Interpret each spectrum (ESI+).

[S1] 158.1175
strong (>30%): 56.0497 [C3H6N+ (loss of C5H10O2)] 86.0963 [C5H12N+ (loss of C3H4O2)] 112.1120 [C7H14N+ (loss of CH2O2)]
medium (5-30%): 69.0698 [C5H9+ (loss of C3H7NO2)] 70.0650 [C4H8N+ (loss of C4H8O2)] 102.0549 [C4H8NO2+ (loss of C4H8)] 130.1225 [C7H16NO+ (loss of CO)] 158.1174 [C8H16NO2+ (precursor)]
weak (<5%): 55.0545 83.0853 95.0853 102.0913
Assignment: Ion C8H16NO2+, likely [M+H]+ of C8H15NO2; structure open. Class: Carboxylic acids and derivatives. Retention time: 8.1 min.
Ranked candidates for C8H15NO2 [M+H]+: 2-(ethenylamino)-4-methylpentanoic acid, C=CNC(CC(C)C)C(=O)O, p=0.13; 2-methyl-4-(2-methylpropyl)-1,3-oxazolidin-5-one, CC(C)CC1NC(C)OC1=O, p=0.04; something else, p=0.83

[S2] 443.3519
strong (>30%): 149.0960 [C10H13O+] 165.0908 [C10H13O2+]
medium (5-30%): 55.0544 [C4H7+] 67.0543 [C5H7+] 69.0699 [C5H9+] 81.0697 [C6H9+] 83.0853 [C6H11+] 95.0854 [C7H11+] 107.0854 [C8H11+] 109.1010 [C8H13+] 119.0854 [C9H11+] 121.1012 [C9H13+] 123.1164 [C9H15+] 137.0962 [C9H13O+] 163.1114 [C11H15O+] 177.0903 [C11H13O2+] 182.0809 205.1217 [C13H17O2+] 425.3392 [C29H45O2+ (loss of H2O)] 443.3492 [C29H47O3+ (precursor)]
weak (<5%): 57.0700 93.0699 [C7H9+] 105.0699 136.0757 151.0751 179.0700 189.1268 191.1062 [C12H15O2+]
Assignment: The ion is C29H47O3+. Class: Prenol lipids. Retention time: 8.1 min.

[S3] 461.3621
strong (>30%): 165.0908 [C10H13O2+]
medium (5-30%): 55.0545 [C4H7+] 67.0542 [C5H7+] 69.0698 [C5H9+] 81.0698 [C6H9+] 83.0854 [C6H11+] 93.0698 [C7H9+] 95.0854 [C7H11+] 107.0853 [C8H11+] 109.1011 [C8H13+] 121.0647 [C8H9O+] 123.1165 [C9H15+] 127.0753 [C7H11O2+] 137.0959 [C9H13O+] 139.0752 [C8H11O2+] 149.0959 [C10H13O+] 163.1115 [C11H15O+] 177.0907 [C11H13O2+] 191.1062 [C12H15O2+] 205.1218 [C13H17O2+] 425.3402 [C29H45O2+ (loss of 2 H2O)] 443.3514 [C29H47O3+ (loss of H2O)] 461.3635 [C29H49O4+ (precursor)]
weak (<5%): 57.0700 [C4H9+] 97.1012 [C7H13+] 119.0854 [C9H11+] 121.1011 [C9H13+] 151.0752
Assignment: The ion is C29H49O4+. Class: Prenol lipids. Retention time: 8.1 min.

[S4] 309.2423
strong (>30%): 67.0543 [C5H7+] 71.0855 [C5H11+] 79.0542 [C6H7+] 81.0698 [C6H9+] 93.0698 [C7H9+] 95.0856 [C7H11+] 99.0804 [C6H11O+] 107.0856 [C8H11+] 135.1166 [C10H15+ (loss of C9H18O3)] 179.1430 [C12H19O+ (loss of C7H14O2)] 277.2155 [C18H29O2+ (loss of CH4O)]
medium (5-30%): 55.0544 [C4H7+] 57.0702 [C4H9+] 69.0699 [C5H9+] 81.0334 [C5H5O+] 83.0489 [C5H7O+] 83.0855 [C6H11+] 91.0542 [C7H7+] 95.0489 [C6H7O+] 97.0647 [C6H9O+] 105.0697 [C8H9+] 109.1012 [C8H13+] 119.0855 [C9H11+ (loss of C10H22O3)] 121.1012 [C9H13+ (loss of C10H20O3)] 133.1011 [C10H13+ (loss of C9H20O3)] 149.1326 [C11H17+ (loss of C8H16O3)] 151.1117 [C10H15O+ (loss of C9H18O2)] 309.2414 [C19H33O3+ (precursor)]
Assignment: The ion is C19H33O3+. Class: Fatty Acyls. Retention time: 8.1 min.

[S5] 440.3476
strong (>30%): 70.0651 [C4H8N+] 113.0708 [C5H9N2O+] 159.0763 [C6H11N2O3+] 423.3207
medium (5-30%): 55.0545 [C4H7+] 57.0700 [C4H9+] 67.0543 [C5H7+] 69.0699 [C5H9+] 79.0541 [C6H7+] 81.0698 [C6H9+] 83.0855 [C6H11+] 93.0699 [C7H9+] 95.0856 [C7H11+] 97.1010 [C7H13+] 107.0854 [C8H11+] 109.1010 [C8H13+] 114.0549 [C5H8NO2+] 115.0864 [C5H11N2O+] 121.1012 [C9H13+] 135.1166 [C10H15+] 265.2526
weak (<5%): 105.0698 111.1166 [C8H15+] 116.0704 [C5H10NO2+] 133.1006 149.1317 [C11H17+] 247.2413 [C18H31+ (loss of C6H15N3O4)] 405.3051
Assignment: FA 18:1 amide of citrulline, C24H45N3O4, [M+H]+ (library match). Belongs to N-acyl amide. Retention time: 8.2 min.

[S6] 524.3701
strong (>30%): 86.0963 [C5H12N+] 104.1069 [C5H14NO+] 124.9998 [C2H6O4P+] 184.0732 [C5H15NO4P+] 524.3705 [C26H55NO7P+ (precursor)]
medium (5-30%): 60.0809 [C3H10N+] 71.0729 165.0909 [C10H13O2+] 443.3509 461.3617 506.3603 [C26H53NO6P+ (loss of H2O)]
weak (<5%): 55.0544 57.0702 67.0542 69.0699 71.0854 81.0698 [C6H9+] 95.0855 [C7H11+] 98.9841 109.1009 121.0648 123.1167 139.0752 149.0962 205.1223 341.3048 387.2895 425.3430
Assignment: lysophosphatidylcholine; LPC 18:0; C26H54NO7P; [M+H]+. Retention time: 8.2 min.

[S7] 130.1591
strong (>30%): 87.0040 88.1120 [C5H14N+ (loss of C3H6)] 130.1590 [C8H20N+ (precursor)]
medium (5-30%): 57.0701 [C4H9+ (loss of C4H11N)] 74.0964 [C4H12N+ (loss of C4H8)] 77.9986 113.9636
weak (<5%): 70.0652 74.0236 84.0443 84.0807 85.0647 86.0064 86.0963 [C5H12N+ (loss of C3H8)] 90.9478 96.0093 103.0544 123.8961
Assignment: The ion is C8H20N+. Class: Organonitrogen compounds. Retention time: 8.2 min.

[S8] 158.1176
strong (>30%): 56.0497 [C3H6N+ (loss of C5H10O2)] 86.0963 [C5H12N+ (loss of C3H4O2)] 112.1120 [C7H14N+ (loss of CH2O2)]
medium (5-30%): 69.0698 [C5H9+ (loss of C3H7NO2)] 70.0651 [C4H8N+ (loss of C4H8O2)] 102.0549 [C4H8NO2+ (loss of C4H8)] 130.1224 [C7H16NO+ (loss of CO)] 158.1174 [C8H16NO2+ (precursor)]
weak (<5%): 55.0544 83.0854 95.0857 102.0913
Assignment: Ion C8H16NO2+, likely [M+H]+ of C8H15NO2; structure open. Class: Carboxylic acids and derivatives. Retention time: 8.2 min.
Ranked candidates for C8H15NO2 [M+H]+: 2-(ethenylamino)-4-methylpentanoic acid, C=CNC(CC(C)C)C(=O)O, p=0.13; 2-methyl-4-(2-methylpropyl)-1,3-oxazolidin-5-one, CC(C)CC1NC(C)OC1=O, p=0.04; something else, p=0.83

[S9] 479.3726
strong (>30%): 165.0909 [C10H13O2+]
medium (5-30%): 55.0544 [C4H7+] 67.0542 [C5H7+] 69.0699 [C5H9+] 81.0698 [C6H9+] 83.0854 [C6H11+] 95.0855 [C7H11+] 107.0854 [C8H11+] 109.1011 [C8H13+] 123.1165 [C9H15+] 137.0962 [C9H13O+] 149.0960 [C10H13O+] 163.1113 [C11H15O+] 177.0907 [C11H13O2+] 191.1063 [C12H15O2+] 205.1219 [C13H17O2+] 425.3422 [C29H45O2+ (loss of 3 H2O)] 443.3509 [C29H47O3+ (loss of 2 H2O)] 461.3622 [C29H49O4+ (loss of H2O)]
weak (<5%): 57.0700 97.1011 119.0854 121.0647 [C8H9O+] 139.0759 [C8H11O2+] 164.0831 166.0944 387.2890 479.3681 [C29H51O5+ (precursor)]
Assignment: The ion is C29H51O5+. Class: Prenol lipids. Retention time: 8.2 min.

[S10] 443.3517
strong (>30%): 165.0908 [C10H13O2+]
medium (5-30%): 55.0544 [C4H7+] 67.0542 [C5H7+] 69.0698 [C5H9+] 81.0697 [C6H9+] 95.0854 [C7H11+] 109.1011 [C8H13+] 123.1167 [C9H15+] 136.0755 137.0959 [C9H13O+] 149.0958 [C10H13O+] 163.1117 [C11H15O+] 177.0908 [C11H13O2+] 182.0809 191.1064 [C12H15O2+] 205.1219 [C13H17O2+] 425.3391 443.3516 [C29H47O3+ (precursor)]
weak (<5%): 57.0700 83.0853 [C6H11+] 93.0697 [C7H9+] 107.0854 [C8H11+] 119.0852 [C9H11+] 121.1008 151.0746 165.0539 [C9H9O3+] 175.1118 189.1271
Assignment: The ion is C29H47O3+. Class: Prenol lipids. Retention time: 8.2 min.

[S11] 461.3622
strong (>30%): 165.0909 [C10H13O2+]
medium (5-30%): 55.0544 [C4H7+] 67.0543 [C5H7+] 69.0699 [C5H9+] 81.0698 [C6H9+] 83.0854 [C6H11+] 95.0854 [C7H11+] 109.1012 [C8H13+] 123.1168 [C9H15+] 137.0962 [C9H13O+] 139.0754 [C8H11O2+] 149.0960 [C10H13O+] 163.1116 [C11H15O+] 177.0910 [C11H13O2+] 191.1063 [C12H15O2+] 205.1224 [C13H17O2+] 425.3407 [C29H45O2+ (loss of 2 H2O)] 443.3515 [C29H47O3+ (loss of H2O)]
weak (<5%): 57.0701 93.0697 [C7H9+] 97.1011 107.0854 [C8H11+] 119.0853 [C9H11+] 121.0648 121.1008 [C9H13+] 135.0804 203.1064 461.3636 [C29H49O4+ (precursor)]
Assignment: The ion is C29H49O4+. Class: Prenol lipids. Retention time: 8.2 min.

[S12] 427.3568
strong (>30%): 165.0908 [C10H13O2+]
medium (5-30%): 67.0542 [C5H7+] 69.0698 [C5H9+] 81.0697 [C6H9+] 95.0855 [C7H11+] 109.1010 [C8H13+] 120.0806 137.0959 [C9H13O+] 149.0958 [C10H13O+] 205.1216 [C13H17O2+]
weak (<5%): 55.0545 57.0701 79.0541 83.0851 93.0697 97.1013 119.0852 121.0840 123.1168 137.1317 151.0748 163.0761 166.0861 177.0905 189.1273 191.1064 409.3472 427.3551 [C29H47O2+ (precursor)]
Assignment: The ion is C29H47O2+. Class: Prenol lipids. Retention time: 8.2 min.

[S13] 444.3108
strong (>30%): 136.0756 [C8H10NO+] 165.0544 [C9H9O3+] 165.0908 [C10H13O2+] 182.0810 [C9H12NO3+]
medium (5-30%): 55.0544 [C4H7+] 67.0542 [C5H7+] 69.0698 [C5H9+] 81.0697 [C6H9+] 91.0541 [C7H7+] 95.0854 [C7H11+] 109.1010 [C8H13+] 119.0491 [C8H7O+] 123.0439 [C7H7O2+] 137.0965 147.0438 [C9H7O2+] 149.0958 [C10H13O+] 164.0164 166.0943
weak (<5%): 79.0541 [C6H7+] 83.0854 [C6H11+] 86.0963 93.0698 [C7H9+] 119.0854 [C9H11+] 123.1165 [C9H15+] 163.1114 [C11H15O+] 177.0915 [C11H13O2+] 205.1219 [C13H17O2+] 398.3022
Assignment: C27H41NO4, seen as [M+H]+: FA 18:2 amide of tyrosine. Class: N-acyl amide. Retention time: 8.2 min.

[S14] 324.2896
strong (>30%): 62.0601 [C2H8NO+]
medium (5-30%): 55.0544 [C4H7+] 67.0543 [C5H7+] 81.0698 [C6H9+] 95.0854 [C7H11+] 264.2688 [C18H34N+ (loss of C2H4O2)] 324.2896 [C20H38NO2+ (precursor)]
weak (<5%): 60.0446 69.0697 [C5H9+] 72.8992 77.9573 83.0852 91.0542 93.0698 109.1012 123.1166 133.1009 245.2239 306.2787 307.2634
Assignment: Lipid NAE 18:2 (C20H37NO2, [M+H]+); chains and positions are not fixed. Retention time: 8.2 min.

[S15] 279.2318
strong (>30%): 67.0542 [C5H7+] 81.0698 [C6H9+ (loss of C12H22O2)] 95.0854 [C7H11+ (loss of C11H20O2)] 109.1012 [C8H13+ (loss of C10H18O2)] 149.0232 219.0565 279.2314 [C18H31O2+ (precursor)]
medium (5-30%): 55.0544 [C4H7+] 69.0698 [C5H9+] 79.0541 [C6H7+] 83.0853 [C6H11+ (loss of C12H20O2)] 91.0540 [C7H7+ (loss of C11H24O2)] 93.0698 [C7H9+ (loss of C11H22O2)] 107.0854 [C8H11+ (loss of C10H20O2)] 123.1169 [C9H15+ (loss of C9H16O2)] 137.1322 [C10H17+ (loss of C8H14O2)] 173.0512 201.0459
weak (<5%): 57.0699 85.0645 105.0695 121.1009 131.0854 133.1008 135.1164 [C10H15+ (loss of C8H16O2)] 151.1483 161.1319 171.0365
Assignment: The ion is C18H31O2+. Class: Fatty Acyls. Retention time: 8.2 min.

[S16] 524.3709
strong (>30%): 86.0963 [C5H12N+] 104.1069 [C5H14NO+] 184.0732 [C5H15NO4P+] 524.3705 [C26H55NO7P+ (precursor)]
medium (5-30%): 60.0809 [C3H10N+] 71.0729 81.0698 [C6H9+] 95.0855 [C7H11+] 124.9998 [C2H6O4P+] 165.0908 [C10H13O2+] 443.3512 461.3621 506.3592 [C26H53NO6P+ (loss of H2O)]
weak (<5%): 55.0545 57.0701 [C4H9+] 67.0542 69.0699 [C5H9+] 71.0854 83.0854 98.9840 [H4O4P+] 109.1011 139.0753 149.0959 163.1121 177.0909 205.1215 387.2878 425.3403
Assignment: LPC 18:0, C26H54NO7P, [M+H]+; lysophosphatidylcholine by its class-specific fragments. Retention time: 8.2 min.

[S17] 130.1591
strong (>30%): 87.0039 88.1120 [C5H14N+ (loss of C3H6)] 130.1590 [C8H20N+ (precursor)]
medium (5-30%): 57.0700 [C4H9+ (loss of C4H11N)] 74.0963 [C4H12N+ (loss of C4H8)] 77.9987 113.9636
weak (<5%): 53.0026 70.0650 72.0806 72.9373 74.0235 84.0444 84.0808 85.0648 86.0064 86.0965 [C5H12N+ (loss of C3H8)] 96.0094 102.0913 103.0542
Assignment: The ion is C8H20N+. Class: Organonitrogen compounds. Retention time: 8.2 min.

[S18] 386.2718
strong (>30%): 56.0497 [C3H6N+] 104.0528 [C4H10NS+] 133.0318 [C5H9O2S+] 150.0583 [C5H12NO2S+]
medium (5-30%): 55.0545 [C4H7+] 61.0108 [C2H5S+] 67.0543 [C5H7+] 69.0698 [C5H9+] 81.0698 [C6H9+] 84.0442 [C4H6NO+] 95.0854 [C7H11+] 102.0547 [C4H8NO2+] 148.0605 338.2681 [C20H36NO3+ (loss of CH4S)]
weak (<5%): 57.0700 61.0139 71.0854 79.0541 [C6H7+] 83.0855 [C6H11+] 93.0698 [C7H9+] 97.1011 121.1015 130.0497 135.1167 237.2218 292.2621 340.2674 386.2727 [C21H40NO3S+ (precursor)]
Assignment: Ion C21H40NO3S+, likely [M+H]+ of C21H39NO3S; structure open. Class: Carboxylic acids and derivatives. Retention time: 8.2 min.

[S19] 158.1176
strong (>30%): 56.0497 [C3H6N+ (loss of C5H10O2)] 86.0963 [C5H12N+ (loss of C3H4O2)] 112.1120 [C7H14N+ (loss of CH2O2)]
medium (5-30%): 69.0699 [C5H9+ (loss of C3H7NO2)] 70.0650 [C4H8N+ (loss of C4H8O2)] 102.0549 [C4H8NO2+ (loss of C4H8)] 130.1226 [C7H16NO+ (loss of CO)] 158.1174 [C8H16NO2+ (precursor)]
weak (<5%): 55.0544 57.0700 71.0855 83.0855 102.0913
Assignment: Ion C8H16NO2+, likely [M+H]+ of C8H15NO2; structure open. Retention time: 8.2 min.
Ranked candidates for C8H15NO2 [M+H]+: 2-(ethenylamino)-4-methylpentanoic acid, C=CNC(CC(C)C)C(=O)O, p=0.13; 2-methyl-4-(2-methylpropyl)-1,3-oxazolidin-5-one, CC(C)CC1NC(C)OC1=O, p=0.04; something else, p=0.83

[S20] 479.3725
strong (>30%): 165.0909 [C10H13O2+]
medium (5-30%): 55.0545 [C4H7+] 67.0543 [C5H7+] 69.0699 [C5H9+] 81.0698 [C6H9+] 95.0854 [C7H11+] 109.1011 [C8H13+] 137.0961 [C9H13O+] 149.0959 [C10H13O+] 163.1119 [C11H15O+] 164.0829 166.0946 177.0904 [C11H13O2+] 205.1226 [C13H17O2+] 387.2883 425.3407 [C29H45O2+ (loss of 3 H2O)] 443.3510 [C29H47O3+ (loss of 2 H2O)] 461.3620 [C29H49O4+ (loss of H2O)] 479.3713 [C29H51O5+ (precursor)]
weak (<5%): 57.0701 83.0855 [C6H11+] 93.0698 [C7H9+] 107.0854 119.0854 121.0650 123.1168 [C9H15+] 179.0700 191.1058 [C12H15O2+]
Assignment: The ion is C29H51O5+. Class: Prenol lipids. Retention time: 8.2 min.

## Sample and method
Sample origin: Mus musculus
MS platform: Q Exactive
Title: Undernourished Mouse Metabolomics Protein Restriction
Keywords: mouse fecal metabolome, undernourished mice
